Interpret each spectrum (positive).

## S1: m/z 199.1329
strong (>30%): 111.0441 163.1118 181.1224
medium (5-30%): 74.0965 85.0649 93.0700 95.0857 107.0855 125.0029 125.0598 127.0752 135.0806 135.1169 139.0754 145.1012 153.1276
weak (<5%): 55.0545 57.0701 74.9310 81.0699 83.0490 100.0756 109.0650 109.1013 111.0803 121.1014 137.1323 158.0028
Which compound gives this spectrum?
Fragments: 181.1224 C11H17O2+, 111.0441 C6H7O2+. The ion is C11H19O3+. Eluted at 513 s.

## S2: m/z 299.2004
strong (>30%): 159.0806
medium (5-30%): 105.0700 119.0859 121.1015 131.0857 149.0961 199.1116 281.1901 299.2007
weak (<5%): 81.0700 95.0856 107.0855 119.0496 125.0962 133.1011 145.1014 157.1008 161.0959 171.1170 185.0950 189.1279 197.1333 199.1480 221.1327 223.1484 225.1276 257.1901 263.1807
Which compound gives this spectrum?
Fragment formulas: 281.1901 C20H25O+, 159.0806 C11H11O+. The ion is C20H27O2+. Eluted at 511 s.

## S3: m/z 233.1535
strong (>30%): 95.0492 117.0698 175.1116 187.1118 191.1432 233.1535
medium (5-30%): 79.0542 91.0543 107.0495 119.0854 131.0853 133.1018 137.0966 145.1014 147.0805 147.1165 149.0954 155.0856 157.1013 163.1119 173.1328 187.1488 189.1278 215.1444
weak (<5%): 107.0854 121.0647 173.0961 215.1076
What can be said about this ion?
Main product ions: 191.1432 C13H19O+, 95.0492 C6H7O+. The ion is C15H21O2+. Eluted at 508 s.

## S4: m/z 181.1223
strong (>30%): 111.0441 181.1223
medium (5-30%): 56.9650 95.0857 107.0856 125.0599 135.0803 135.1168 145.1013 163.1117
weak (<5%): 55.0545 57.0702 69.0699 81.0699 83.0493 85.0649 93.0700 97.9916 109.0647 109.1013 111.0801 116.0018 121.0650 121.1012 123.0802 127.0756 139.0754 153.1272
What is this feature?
Peaks explained: 163.1117 C11H15O+, 135.1168 C10H15+, 125.0599 C7H9O2+, 111.0441 C6H7O2+. The ion is C11H17O2+. Eluted at 513 s.

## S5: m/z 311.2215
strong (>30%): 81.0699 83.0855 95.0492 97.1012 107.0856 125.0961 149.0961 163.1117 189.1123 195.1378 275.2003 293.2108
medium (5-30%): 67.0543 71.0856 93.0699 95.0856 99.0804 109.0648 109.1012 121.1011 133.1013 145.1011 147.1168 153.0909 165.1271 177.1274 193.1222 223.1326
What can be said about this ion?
Assigned ions: 293.2108 C18H29O3+, 163.1117 C11H15O+. The ion is C18H31O4+. Eluted at 516 s.

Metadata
Organism or sample type: Arabidopsis thaliana
MS platform: Q Exactive
Study design: Kava (Piper methysticum) styrylpyrone synthases SPS1 and SPS2 and chalcone synthase CHS were expressed in the Arabidopsis thaliana tt4-2 mutant background. Metabolite profiles of independent transgenic lines are compared with the tt4-2 mutant and wild-type Columbia.
Run details: genotype: tt4-2 mutant expressing kava SPS2
Title: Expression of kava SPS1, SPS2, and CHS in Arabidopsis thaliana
Keywords: kava, Piper methysticum
Repository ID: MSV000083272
